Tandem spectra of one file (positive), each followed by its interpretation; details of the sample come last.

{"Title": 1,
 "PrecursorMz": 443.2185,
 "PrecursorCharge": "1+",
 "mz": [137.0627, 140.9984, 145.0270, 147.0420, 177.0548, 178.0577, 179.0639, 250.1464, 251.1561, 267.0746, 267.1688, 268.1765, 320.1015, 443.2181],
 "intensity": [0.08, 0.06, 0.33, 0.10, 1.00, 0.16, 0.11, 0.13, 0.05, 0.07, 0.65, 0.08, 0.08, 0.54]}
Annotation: The ion is C24H31N2O6+. Class: Cinnamic acids and derivatives. Confidence 0.95. Retention time: 3.2 min.

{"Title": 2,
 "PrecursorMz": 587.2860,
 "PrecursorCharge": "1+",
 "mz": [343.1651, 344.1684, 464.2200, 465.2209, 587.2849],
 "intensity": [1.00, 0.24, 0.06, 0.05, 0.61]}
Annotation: Likely formula C33H38N4O6 ([M+H]+, ion C33H39N4O6+). Class: Tetrapyrroles and derivatives. Confidence 0.97. Retention time: 3.6 min.
Candidates for C33H38N4O6 [M+H]+, with the chance of each: C=CC1=C(C)C(Cc2[nH]c(C=C3N=C(CC4NC(=O)C(C)=C4C=C)C(C)=C3CCC(=O)O)c(CCC(=O)O)c2C)NC1=O (in silico), p=0.13; none of these, p=0.87

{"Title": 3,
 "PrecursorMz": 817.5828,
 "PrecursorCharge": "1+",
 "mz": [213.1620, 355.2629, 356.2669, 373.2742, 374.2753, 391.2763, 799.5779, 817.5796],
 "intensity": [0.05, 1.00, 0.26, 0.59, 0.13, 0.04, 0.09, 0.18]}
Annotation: The ion is C48H81O10+. Class: Steroids and steroid derivatives. Confidence 1.00. Retention time: 4.6 min.

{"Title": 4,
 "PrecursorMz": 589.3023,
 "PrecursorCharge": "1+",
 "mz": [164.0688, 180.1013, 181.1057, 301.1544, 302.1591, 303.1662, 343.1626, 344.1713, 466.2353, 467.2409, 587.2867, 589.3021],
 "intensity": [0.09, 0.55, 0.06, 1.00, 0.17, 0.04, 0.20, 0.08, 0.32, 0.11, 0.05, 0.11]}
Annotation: Likely formula C33H40N4O6 ([M+H]+, ion C33H41N4O6+). Class: Tetrapyrroles and derivatives. Confidence 0.96. Retention time: 4.6 min.
Candidates for C33H40N4O6 [M+H]+, with the chance of each: C=CC1=C(C)C(Cc2[nH]c(Cc3[nH]c(CC4NC(=O)C(C)=C4C=C)c(C)c3CCC(=O)O)c(CCC(=O)O)c2C)NC1=O, p=0.40; C=CC1=C(C)C(Cc2[nH]c(Cc3[nH]c(CC4NC(=O)C(C=C)=C4C)c(C)c3CCC(=O)O)c(CCC(=O)O)c2C)NC1=O (in silico), p=0.03; none of these, p=0.57

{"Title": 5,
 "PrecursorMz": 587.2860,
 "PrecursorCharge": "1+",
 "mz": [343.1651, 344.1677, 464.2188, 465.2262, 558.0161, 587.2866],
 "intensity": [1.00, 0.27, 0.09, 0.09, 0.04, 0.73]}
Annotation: Likely formula C33H38N4O6 ([M+H]+, ion C33H39N4O6+). Class: Tetrapyrroles and derivatives. Confidence 0.96. Retention time: 3.6 min.
Candidates for C33H38N4O6 [M+H]+, with the chance of each: C=CC1=C(C)C(Cc2[nH]c(C=C3N=C(CC4NC(=O)C(C)=C4C=C)C(C)=C3CCC(=O)O)c(CCC(=O)O)c2C)NC1=O (in silico), p=0.13; none of these, p=0.87

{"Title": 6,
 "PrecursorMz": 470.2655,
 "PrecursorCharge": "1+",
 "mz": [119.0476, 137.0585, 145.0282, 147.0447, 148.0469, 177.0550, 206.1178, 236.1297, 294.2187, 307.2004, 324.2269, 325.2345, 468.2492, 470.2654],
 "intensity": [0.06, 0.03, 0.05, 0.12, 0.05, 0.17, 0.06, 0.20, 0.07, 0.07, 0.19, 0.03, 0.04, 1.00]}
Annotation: Likely formula C26H35N3O5 ([M+H]+, ion C26H36N3O5+). Class: Cinnamic acids and derivatives. Confidence 0.96. Retention time: 2.7 min.

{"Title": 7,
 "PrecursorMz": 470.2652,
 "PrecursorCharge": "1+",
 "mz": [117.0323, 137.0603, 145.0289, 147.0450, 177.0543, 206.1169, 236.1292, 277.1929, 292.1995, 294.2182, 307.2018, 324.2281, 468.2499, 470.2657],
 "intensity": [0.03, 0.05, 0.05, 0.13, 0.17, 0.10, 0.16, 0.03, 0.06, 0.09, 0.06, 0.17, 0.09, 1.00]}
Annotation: Likely formula C26H35N3O5 ([M+H]+, ion C26H36N3O5+). Class: Cinnamic acids and derivatives. Confidence 0.96. Retention time: 2.8 min.

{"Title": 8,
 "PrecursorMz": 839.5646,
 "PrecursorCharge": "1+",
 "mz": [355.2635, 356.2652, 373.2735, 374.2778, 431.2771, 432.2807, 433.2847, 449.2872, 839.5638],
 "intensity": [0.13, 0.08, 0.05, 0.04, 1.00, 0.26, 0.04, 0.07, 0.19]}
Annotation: The ion is C48H80NaO10+. Class: Steroids and steroid derivatives. Confidence 1.00. Retention time: 4.5 min.

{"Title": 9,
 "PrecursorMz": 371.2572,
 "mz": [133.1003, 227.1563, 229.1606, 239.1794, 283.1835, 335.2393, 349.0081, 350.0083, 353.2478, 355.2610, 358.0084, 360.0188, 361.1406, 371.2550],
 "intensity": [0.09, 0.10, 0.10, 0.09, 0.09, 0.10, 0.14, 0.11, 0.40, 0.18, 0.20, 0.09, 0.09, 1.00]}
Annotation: No confident match or formula. Retention time: 4.5 min.

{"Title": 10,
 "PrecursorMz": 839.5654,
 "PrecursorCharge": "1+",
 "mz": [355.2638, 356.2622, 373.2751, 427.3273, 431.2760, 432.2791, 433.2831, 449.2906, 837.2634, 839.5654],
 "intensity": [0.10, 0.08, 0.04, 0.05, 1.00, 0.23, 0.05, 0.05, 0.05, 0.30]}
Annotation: The ion is C48H80NaO10+. Class: Steroids and steroid derivatives. Confidence 1.00. Retention time: 4.6 min.

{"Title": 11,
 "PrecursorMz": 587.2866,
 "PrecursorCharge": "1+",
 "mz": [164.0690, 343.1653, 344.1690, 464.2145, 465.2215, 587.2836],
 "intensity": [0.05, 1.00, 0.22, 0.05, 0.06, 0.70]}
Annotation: Likely formula C33H38N4O6 ([M+H]+, ion C33H39N4O6+). Class: Tetrapyrroles and derivatives. Confidence 0.98. Retention time: 3.6 min.
Candidates for C33H38N4O6 [M+H]+, with the chance of each: C=CC1=C(C)C(Cc2[nH]c(C=C3N=C(CC4NC(=O)C(C)=C4C=C)C(C)=C3CCC(=O)O)c(CCC(=O)O)c2C)NC1=O (in silico), p=0.13; none of these, p=0.87

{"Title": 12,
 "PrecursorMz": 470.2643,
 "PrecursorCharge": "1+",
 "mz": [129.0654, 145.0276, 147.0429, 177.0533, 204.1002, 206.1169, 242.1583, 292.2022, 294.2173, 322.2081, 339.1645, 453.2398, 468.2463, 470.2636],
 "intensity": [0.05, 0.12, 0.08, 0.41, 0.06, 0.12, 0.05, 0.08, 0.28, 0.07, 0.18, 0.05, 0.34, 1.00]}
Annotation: Likely formula C26H35N3O5 ([M+H]+, ion C26H36N3O5+). Confidence 0.91. Retention time: 2.8 min.
Candidates for C26H35N3O5 [M+H]+, with the chance of each: COc1cc(C=CC(=O)NCCCCNCCCNC(=O)CCc2ccc(O)cc2)ccc1O (in silico), p=0.04; COc1cc(C=CC(=O)NCCCNCCCCNC(=O)CCc2ccc(O)cc2)ccc1O (in silico), p=0.03; COc1cc(C=CC(=O)N(CCCCNCCCN)C(=O)CCc2ccc(O)cc2)ccc1O (in silico), p=0.03; none of these, p=0.90

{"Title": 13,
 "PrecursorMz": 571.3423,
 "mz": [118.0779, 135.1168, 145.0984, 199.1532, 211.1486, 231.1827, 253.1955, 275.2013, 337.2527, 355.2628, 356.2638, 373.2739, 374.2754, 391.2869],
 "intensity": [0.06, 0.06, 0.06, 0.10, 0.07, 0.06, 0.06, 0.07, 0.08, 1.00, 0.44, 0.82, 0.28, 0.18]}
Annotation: Not annotated. Retention time: 4.2 min.

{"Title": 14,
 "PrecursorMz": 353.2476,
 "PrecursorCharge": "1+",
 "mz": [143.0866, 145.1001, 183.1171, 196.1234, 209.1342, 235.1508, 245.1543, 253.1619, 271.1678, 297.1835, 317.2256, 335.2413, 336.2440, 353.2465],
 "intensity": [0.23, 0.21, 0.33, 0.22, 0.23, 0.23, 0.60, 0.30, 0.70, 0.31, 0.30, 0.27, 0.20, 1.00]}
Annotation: The ion is C24H33O2+. Class: Steroids and steroid derivatives. Confidence 1.00. Retention time: 4.2 min.

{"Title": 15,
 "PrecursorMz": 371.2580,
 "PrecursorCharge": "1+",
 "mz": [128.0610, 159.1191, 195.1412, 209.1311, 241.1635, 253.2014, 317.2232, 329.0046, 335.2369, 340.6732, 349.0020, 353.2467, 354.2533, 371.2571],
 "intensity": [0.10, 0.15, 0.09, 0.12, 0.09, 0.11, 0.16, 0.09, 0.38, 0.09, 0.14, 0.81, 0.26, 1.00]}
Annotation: The ion is C24H35O3+. Confidence 1.00. Retention time: 4.2 min.

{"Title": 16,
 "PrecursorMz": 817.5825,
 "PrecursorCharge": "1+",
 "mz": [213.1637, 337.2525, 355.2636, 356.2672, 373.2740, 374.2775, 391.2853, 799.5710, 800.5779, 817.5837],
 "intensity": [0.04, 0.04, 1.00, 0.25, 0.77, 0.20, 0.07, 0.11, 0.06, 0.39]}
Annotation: The ion is C48H81O10+. Class: Steroids and steroid derivatives. Confidence 1.00. Retention time: 4.6 min.

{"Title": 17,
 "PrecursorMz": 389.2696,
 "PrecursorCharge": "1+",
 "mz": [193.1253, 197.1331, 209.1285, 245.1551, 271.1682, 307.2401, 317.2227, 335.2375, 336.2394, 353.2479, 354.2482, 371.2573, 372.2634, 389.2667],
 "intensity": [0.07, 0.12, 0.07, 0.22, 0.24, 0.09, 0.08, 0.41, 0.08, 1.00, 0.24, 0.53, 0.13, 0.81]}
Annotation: The ion is C24H37O4+. Class: Steroids and steroid derivatives. Confidence 1.00. Retention time: 4.3 min.

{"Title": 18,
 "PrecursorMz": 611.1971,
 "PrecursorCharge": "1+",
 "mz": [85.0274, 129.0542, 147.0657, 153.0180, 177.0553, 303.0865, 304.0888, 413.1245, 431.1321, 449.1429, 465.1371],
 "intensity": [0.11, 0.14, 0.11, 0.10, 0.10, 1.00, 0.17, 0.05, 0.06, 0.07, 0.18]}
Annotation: Tentative: Hesperidin (C28H34O15, [M+H]+), COc1ccc(C2CC(=O)c3c(O)cc(OC4OC(COC5OC(C)C(O)C(O)C5O)C(O)C(O)C4O)cc3O2)cc1O, or a close isomer. The spectrum does not separate it from Neohesperidin (COc1ccc(C2CC(=O)c3c(O)cc(OC4OC(CO)C(O)C(O)C4OC4OC(C)C(O)C(O)C4O)cc3O2)cc1O). (Phenylpropanoids and polyketides / Flavonoids). Retention time: 3.0 min.

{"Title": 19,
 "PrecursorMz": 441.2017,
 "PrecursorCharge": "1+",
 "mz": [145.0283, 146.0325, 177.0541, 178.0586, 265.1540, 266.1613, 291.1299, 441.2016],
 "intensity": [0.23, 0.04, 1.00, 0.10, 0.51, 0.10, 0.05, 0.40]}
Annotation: Level 2: Diferuloyl putrescine | C24H28N2O6 | [M+H]+ | COc1cc(C=CC(=O)NCCCCNC(=O)C=Cc2ccc(O)c(OC)c2)ccc1O. Compound class: Phenols. Retention time: 3.5 min.

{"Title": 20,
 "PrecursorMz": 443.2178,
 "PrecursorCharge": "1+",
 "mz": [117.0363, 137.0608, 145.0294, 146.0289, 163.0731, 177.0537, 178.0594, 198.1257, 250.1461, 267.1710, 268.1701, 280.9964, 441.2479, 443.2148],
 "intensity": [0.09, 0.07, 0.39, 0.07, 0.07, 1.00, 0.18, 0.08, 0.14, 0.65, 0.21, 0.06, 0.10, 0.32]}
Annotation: The ion is C24H31N2O6+. Confidence 0.95. Retention time: 3.2 min.

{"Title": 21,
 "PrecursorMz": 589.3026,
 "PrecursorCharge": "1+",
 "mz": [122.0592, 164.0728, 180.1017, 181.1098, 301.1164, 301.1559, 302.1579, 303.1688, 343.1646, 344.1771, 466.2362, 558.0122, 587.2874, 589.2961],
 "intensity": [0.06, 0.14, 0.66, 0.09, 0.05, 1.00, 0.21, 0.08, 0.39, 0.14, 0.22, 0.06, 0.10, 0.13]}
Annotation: Likely formula C33H40N4O6 ([M+H]+, ion C33H41N4O6+). Class: Tetrapyrroles and derivatives. Confidence 0.91. Retention time: 4.6 min.
Candidates for C33H40N4O6 [M+H]+, with the chance of each: C=CC1=C(C)C(Cc2[nH]c(Cc3[nH]c(CC4NC(=O)C(C)=C4C=C)c(C)c3CCC(=O)O)c(CCC(=O)O)c2C)NC1=O, p=0.23; CCC1=C(C)C(=O)NC1=Cc1[nH]c(Cc2[nH]c(C=C3NC(=O)C(C)=C3CC)c(C)c2CCC(=O)O)c(CCC(=O)O)c1C, p=0.03; C=CC1=C(C)C(Cc2[nH]c(Cc3[nH]c(CC4NC(=O)C(C=C)=C4C)c(C)c3CCC(=O)O)c(CCC(=O)O)c2C)NC1=O (in silico), p=0.03; none of these, p=0.71

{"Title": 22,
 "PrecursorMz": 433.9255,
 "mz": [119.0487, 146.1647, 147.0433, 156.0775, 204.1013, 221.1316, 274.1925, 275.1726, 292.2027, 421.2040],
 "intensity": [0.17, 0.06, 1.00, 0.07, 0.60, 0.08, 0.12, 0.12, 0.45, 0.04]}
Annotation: Unknown. Retention time: 2.8 min.

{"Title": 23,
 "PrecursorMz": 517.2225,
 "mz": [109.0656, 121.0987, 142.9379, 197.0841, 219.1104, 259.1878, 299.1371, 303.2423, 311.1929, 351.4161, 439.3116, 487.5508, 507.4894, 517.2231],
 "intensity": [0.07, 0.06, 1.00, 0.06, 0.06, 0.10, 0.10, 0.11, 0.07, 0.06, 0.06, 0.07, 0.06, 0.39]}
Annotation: No annotation. Retention time: 4.4 min.

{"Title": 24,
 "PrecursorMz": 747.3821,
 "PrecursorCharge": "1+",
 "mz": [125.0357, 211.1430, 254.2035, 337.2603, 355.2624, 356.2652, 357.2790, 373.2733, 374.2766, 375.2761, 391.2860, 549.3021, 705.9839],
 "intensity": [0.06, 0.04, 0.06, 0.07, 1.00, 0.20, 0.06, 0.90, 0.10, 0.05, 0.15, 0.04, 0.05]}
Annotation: Likely formula C36H58O16 ([M+H]+, ion C36H59O16+). Class: Steroids and steroid derivatives. Confidence 0.94. Retention time: 3.9 min.
Candidates for C36H58O16 [M+H]+, with the chance of each: CC(CCC(=O)O)C1CCC2C3C(O)CC4CC(OC5OC(C(=O)O)C(OC6OC(CO)C(O)C(O)C6O)C(O)C5O)CCC4(C)C3CC(O)C12C (in silico), p=0.09; CC(CCC(=O)O)C1CCC2C3C(O)CC4CC(OC5OC(C(=O)O)C(O)C(OC6OC(CO)C(O)C(O)C6O)C5O)CCC4(C)C3CC(O)C12C (in silico), p=0.07; none of these, p=0.84

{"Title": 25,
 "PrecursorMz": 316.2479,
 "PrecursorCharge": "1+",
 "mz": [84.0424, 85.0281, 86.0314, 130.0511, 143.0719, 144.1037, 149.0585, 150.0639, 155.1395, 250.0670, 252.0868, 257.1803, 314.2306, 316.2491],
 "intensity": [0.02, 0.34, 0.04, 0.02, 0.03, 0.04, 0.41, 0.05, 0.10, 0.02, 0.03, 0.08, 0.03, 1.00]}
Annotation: The ion is C17H34NO4+. Class: Fatty Acyls. Confidence 0.99. Retention time: 4.3 min.

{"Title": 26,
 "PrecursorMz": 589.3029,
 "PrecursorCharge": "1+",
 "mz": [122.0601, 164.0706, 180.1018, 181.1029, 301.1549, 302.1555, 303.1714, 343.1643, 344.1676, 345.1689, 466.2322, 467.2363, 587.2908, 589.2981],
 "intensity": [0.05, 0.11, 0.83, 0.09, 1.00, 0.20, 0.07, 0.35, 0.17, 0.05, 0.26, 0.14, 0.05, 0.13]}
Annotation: Likely formula C33H40N4O6 ([M+H]+, ion C33H41N4O6+). Class: Tetrapyrroles and derivatives. Confidence 0.96. Retention time: 4.6 min.
Candidates for C33H40N4O6 [M+H]+, with the chance of each: C=CC1=C(C)C(Cc2[nH]c(Cc3[nH]c(CC4NC(=O)C(C)=C4C=C)c(C)c3CCC(=O)O)c(CCC(=O)O)c2C)NC1=O, p=0.40; C=CC1=C(C)C(Cc2[nH]c(Cc3[nH]c(CC4NC(=O)C(C=C)=C4C)c(C)c3CCC(=O)O)c(CCC(=O)O)c2C)NC1=O (in silico), p=0.03; none of these, p=0.57

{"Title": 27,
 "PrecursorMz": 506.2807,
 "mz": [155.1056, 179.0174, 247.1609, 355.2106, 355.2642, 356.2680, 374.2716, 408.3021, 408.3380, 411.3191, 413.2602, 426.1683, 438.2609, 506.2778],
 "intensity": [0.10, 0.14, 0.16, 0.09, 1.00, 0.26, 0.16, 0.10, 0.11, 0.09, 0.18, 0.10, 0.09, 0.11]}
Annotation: Not annotated. Retention time: 4.0 min.

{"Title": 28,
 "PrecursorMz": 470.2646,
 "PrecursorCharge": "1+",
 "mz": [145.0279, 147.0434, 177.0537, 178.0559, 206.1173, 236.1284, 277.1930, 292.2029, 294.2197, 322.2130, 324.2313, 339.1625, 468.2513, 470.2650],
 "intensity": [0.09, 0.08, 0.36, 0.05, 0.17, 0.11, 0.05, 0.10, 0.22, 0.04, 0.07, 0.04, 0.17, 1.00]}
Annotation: Likely formula C26H35N3O5 ([M+H]+, ion C26H36N3O5+). Class: Cinnamic acids and derivatives. Confidence 0.95. Retention time: 2.8 min.

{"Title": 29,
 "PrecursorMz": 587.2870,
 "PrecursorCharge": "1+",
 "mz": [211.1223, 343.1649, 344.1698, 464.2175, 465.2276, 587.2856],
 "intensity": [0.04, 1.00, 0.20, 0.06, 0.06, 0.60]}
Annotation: Likely formula C33H38N4O6 ([M+H]+, ion C33H39N4O6+). Class: Tetrapyrroles and derivatives. Confidence 0.98. Retention time: 3.7 min.
Candidates for C33H38N4O6 [M+H]+, with the chance of each: C=CC1=C(C)C(Cc2[nH]c(C=C3N=C(CC4NC(=O)C(C)=C4C=C)C(C)=C3CCC(=O)O)c(CCC(=O)O)c2C)NC1=O (in silico), p=0.13; none of these, p=0.87

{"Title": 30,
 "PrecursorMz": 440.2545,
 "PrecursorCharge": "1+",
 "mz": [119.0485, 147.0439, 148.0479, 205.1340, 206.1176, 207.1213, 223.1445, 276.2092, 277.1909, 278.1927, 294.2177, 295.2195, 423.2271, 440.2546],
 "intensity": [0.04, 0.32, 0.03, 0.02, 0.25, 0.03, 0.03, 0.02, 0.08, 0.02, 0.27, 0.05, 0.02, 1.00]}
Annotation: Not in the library, but it fragments like Dicoumaroyl Spermidine (O=C(C=Cc1ccc(O)cc1)NCCCCNCCCNC(=O)C=Cc1ccc(O)cc1) offset by +2.0157 = +H2. So [M+H]+ of C25H33N3O4. Likely change: two more hydrogens (a reduced form). Treat the relationship as a lead only. Retention time: 2.7 min.

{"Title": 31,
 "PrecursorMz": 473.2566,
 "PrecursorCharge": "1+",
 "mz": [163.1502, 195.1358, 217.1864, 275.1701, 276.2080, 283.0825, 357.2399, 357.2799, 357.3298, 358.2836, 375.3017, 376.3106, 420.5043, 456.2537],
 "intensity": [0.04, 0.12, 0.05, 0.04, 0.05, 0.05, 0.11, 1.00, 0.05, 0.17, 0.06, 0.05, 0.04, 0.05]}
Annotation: Likely formula C24H40O7S ([M+H]+, ion C24H41O7S+). Class: Steroids and steroid derivatives. Confidence 0.91. Retention time: 4.4 min.

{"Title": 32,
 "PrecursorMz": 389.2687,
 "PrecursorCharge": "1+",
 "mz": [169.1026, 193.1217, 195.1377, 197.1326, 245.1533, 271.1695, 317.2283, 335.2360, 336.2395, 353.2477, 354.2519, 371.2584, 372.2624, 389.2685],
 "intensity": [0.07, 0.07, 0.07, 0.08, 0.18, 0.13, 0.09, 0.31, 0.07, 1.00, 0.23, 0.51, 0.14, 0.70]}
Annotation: The ion is C24H37O4+. Class: Steroids and steroid derivatives. Confidence 1.00. Retention time: 4.2 min.

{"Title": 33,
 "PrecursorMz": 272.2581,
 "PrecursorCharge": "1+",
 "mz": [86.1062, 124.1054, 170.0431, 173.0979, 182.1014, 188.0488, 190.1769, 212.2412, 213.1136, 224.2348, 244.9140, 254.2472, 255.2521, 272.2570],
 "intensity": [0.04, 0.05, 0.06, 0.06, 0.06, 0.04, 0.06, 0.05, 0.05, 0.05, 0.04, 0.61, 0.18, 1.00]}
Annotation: The ion is C16H34NO2+. Confidence 0.95. Retention time: 4.9 min.

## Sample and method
Source: Homo sapiens
Acquired on: impact
Material: feces
Extract: ethanol-water (9:1)
Time: day 0
Method: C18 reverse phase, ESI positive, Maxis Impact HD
Clinical group: healthy
Data set: Malawi Legume Study
